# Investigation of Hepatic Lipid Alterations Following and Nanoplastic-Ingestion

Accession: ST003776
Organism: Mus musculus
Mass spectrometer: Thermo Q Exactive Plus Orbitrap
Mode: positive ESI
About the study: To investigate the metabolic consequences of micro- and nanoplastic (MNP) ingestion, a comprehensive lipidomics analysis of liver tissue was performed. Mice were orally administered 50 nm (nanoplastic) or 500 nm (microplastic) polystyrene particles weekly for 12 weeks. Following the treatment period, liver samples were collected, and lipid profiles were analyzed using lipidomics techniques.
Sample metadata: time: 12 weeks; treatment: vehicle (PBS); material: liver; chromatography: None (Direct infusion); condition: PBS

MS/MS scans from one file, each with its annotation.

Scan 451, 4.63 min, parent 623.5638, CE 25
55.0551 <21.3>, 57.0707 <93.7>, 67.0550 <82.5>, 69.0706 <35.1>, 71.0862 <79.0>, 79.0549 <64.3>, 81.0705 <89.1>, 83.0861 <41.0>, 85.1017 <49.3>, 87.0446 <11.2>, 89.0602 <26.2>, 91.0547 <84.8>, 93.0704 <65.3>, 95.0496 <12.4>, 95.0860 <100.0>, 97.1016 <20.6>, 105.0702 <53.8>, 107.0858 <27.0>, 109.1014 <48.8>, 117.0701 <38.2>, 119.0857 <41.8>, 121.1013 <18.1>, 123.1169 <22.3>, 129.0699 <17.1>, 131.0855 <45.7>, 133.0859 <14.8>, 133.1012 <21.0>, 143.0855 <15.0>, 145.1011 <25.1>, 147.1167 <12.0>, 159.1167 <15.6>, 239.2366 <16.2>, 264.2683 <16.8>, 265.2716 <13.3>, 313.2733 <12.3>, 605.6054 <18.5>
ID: Ion formula probably C39H75O5+.
Fragment ions: 131.0855 = C10H11+ | 129.0699 = C10H9+ | 121.1013 = C9H13+ | 119.0857 = C9H11+ | 117.0701 = C9H9+ | 109.1014 = C8H13+ | 107.0858 = C8H11+ | 105.0702 = C8H9+ | 97.1016 = C7H13+ | 95.0860 = C7H11+ | 95.0496 = C6H7O+ | 93.0704 = C7H9+ | 91.0547 = C7H7+ | 87.0446 = C4H7O2+ | 85.1017 = C6H13+ | 83.0861 = C6H11+ | 81.0705 = C6H9+ | 79.0549 = C6H7+ | 71.0862 = C5H11+ | 69.0706 = C5H9+ | 67.0550 = C5H7+ | 57.0707 = C4H9+ | 55.0551 = C4H7+

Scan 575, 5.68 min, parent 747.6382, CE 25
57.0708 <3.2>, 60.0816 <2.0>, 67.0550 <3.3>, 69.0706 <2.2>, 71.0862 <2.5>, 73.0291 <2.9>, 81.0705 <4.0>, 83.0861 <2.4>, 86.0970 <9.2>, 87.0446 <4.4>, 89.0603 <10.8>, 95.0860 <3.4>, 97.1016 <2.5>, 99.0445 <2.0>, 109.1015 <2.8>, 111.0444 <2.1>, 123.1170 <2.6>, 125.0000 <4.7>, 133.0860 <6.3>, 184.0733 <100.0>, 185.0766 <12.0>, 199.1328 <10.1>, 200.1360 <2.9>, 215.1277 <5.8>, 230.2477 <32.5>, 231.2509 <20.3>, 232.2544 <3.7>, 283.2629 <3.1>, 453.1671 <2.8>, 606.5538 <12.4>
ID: sphingomyelin; SM 37:0;O2; C42H87N2O6P; [M+H]+.
Fragment ions: 87.0446 = C4H7O2+ | 86.0970 = C5H12N+

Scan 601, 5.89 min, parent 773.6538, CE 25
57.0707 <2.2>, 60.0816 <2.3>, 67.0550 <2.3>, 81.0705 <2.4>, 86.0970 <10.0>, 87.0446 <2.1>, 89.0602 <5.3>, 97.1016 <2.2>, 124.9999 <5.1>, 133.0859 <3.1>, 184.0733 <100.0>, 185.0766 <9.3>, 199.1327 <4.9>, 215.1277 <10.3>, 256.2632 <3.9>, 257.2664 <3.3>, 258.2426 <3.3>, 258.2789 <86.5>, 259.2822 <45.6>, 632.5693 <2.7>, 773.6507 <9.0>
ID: Lipid: SM 39:1;O2 (C44H89N2O6P, [M+H]+).
Fragment ions: 773.6507 = C44H90N2O6P+ (precursor) | 86.0970 = C5H12N+

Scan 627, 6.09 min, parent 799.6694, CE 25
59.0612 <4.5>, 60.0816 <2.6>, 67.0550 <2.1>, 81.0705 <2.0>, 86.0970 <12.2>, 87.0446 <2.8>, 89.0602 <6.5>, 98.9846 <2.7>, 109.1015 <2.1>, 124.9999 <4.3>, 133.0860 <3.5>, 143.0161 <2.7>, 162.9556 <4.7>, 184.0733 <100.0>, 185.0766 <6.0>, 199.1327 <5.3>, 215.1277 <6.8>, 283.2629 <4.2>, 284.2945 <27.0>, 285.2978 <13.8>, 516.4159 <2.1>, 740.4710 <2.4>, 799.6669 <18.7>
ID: Level 3: SM 41:2;O2 | C46H91N2O6P | [M+H]+.
Fragment ions: 799.6669 = C46H92N2O6P+ (precursor) | 162.9556 = C2N2O5P+ | 86.0970 = C5H12N+ | 59.0612 = C2H7N2+

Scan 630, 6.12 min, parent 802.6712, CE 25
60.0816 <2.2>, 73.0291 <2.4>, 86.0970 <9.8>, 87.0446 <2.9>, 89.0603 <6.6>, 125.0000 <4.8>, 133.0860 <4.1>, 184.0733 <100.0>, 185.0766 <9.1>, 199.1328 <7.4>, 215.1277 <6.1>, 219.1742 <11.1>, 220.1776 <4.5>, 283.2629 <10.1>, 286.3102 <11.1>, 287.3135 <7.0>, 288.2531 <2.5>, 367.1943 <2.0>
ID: ether phosphatidylcholine; PC O-38:1; C46H92NO7P; [M+H]+.
Fragment ions: 184.0733 = C9H12O4+• | 125.0000 = C2H6O4P+ | 86.0970 = C5H12N+

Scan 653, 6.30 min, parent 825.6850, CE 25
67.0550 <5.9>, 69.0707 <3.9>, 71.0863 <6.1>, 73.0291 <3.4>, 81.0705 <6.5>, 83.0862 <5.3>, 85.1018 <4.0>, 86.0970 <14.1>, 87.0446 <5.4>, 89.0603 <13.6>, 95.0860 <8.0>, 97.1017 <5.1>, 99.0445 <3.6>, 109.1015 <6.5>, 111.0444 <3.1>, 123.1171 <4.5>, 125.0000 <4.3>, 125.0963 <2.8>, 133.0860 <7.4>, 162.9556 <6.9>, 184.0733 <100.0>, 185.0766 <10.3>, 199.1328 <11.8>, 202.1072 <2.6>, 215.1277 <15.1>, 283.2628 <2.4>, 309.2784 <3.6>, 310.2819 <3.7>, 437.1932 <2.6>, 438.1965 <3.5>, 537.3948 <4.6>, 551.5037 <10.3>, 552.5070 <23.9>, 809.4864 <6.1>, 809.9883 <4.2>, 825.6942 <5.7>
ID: The ion is best explained as C48H94N2O6P+.
Fragment ions: 825.6942 = C48H94N2O6P+ (precursor) | 162.9556 = C2N2O5P+ | 109.1015 = C8H13+ | 97.1017 = C7H13+ | 95.0860 = C7H11+ | 87.0446 = C4H7O2+ | 86.0970 = C5H12N+ | 85.1018 = C6H13+ | 83.0862 = C6H11+ | 81.0705 = C6H9+ | 71.0863 = C5H11+ | 67.0550 = C5H7+

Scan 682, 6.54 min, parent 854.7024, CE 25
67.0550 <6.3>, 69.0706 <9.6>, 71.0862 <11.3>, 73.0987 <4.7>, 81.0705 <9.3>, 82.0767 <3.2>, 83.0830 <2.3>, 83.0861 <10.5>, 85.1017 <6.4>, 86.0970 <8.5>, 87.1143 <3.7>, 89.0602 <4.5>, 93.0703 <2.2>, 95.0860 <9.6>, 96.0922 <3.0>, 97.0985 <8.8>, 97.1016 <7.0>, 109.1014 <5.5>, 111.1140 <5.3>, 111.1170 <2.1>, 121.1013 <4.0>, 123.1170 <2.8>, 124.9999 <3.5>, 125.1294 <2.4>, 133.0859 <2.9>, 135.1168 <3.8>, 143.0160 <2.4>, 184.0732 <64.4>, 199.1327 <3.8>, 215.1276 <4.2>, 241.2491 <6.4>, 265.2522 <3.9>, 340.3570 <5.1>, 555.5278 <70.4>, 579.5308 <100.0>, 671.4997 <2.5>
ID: Level 3: PC O-42:3 | C50H96NO7P | [M+H]+.
Fragment ions: 109.1014 = C8H13+ | 97.1016 = C7H13+ | 95.0860 = C7H11+ | 86.0970 = C5H12N+ | 85.1017 = C6H13+ | 83.0861 = C6H11+ | 81.0705 = C6H9+ | 71.0862 = C5H11+ | 69.0706 = C5H9+ | 67.0550 = C5H7+

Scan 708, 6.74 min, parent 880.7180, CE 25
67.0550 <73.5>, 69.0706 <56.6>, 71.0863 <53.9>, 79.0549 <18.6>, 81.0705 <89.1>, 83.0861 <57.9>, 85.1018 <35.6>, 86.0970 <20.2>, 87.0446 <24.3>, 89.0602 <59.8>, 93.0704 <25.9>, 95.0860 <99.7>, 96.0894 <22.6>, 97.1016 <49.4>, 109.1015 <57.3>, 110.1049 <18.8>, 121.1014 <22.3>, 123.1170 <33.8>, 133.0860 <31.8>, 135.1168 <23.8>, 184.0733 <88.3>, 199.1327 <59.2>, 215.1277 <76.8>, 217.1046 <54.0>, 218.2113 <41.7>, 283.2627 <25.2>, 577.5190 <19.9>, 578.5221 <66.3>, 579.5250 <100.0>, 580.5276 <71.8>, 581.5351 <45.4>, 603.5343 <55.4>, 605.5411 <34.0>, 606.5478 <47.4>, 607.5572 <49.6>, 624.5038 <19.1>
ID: [M+H]+ of PC O-44:4, C52H98NO7P (rule-based lipid annotation).
Fragment ions: 605.5411 = C38H71NO4+• | 135.1168 = C10H15+ | 121.1014 = C9H13+ | 109.1015 = C8H13+ | 97.1016 = C7H13+ | 95.0860 = C7H11+ | 93.0704 = C7H9+ | 87.0446 = C4H7O2+ | 86.0970 = C5H12N+ | 85.1018 = C6H13+ | 83.0861 = C6H11+ | 81.0705 = C6H9+ | 79.0549 = C6H7+ | 71.0863 = C5H11+ | 69.0706 = C5H9+ | 67.0550 = C5H7+
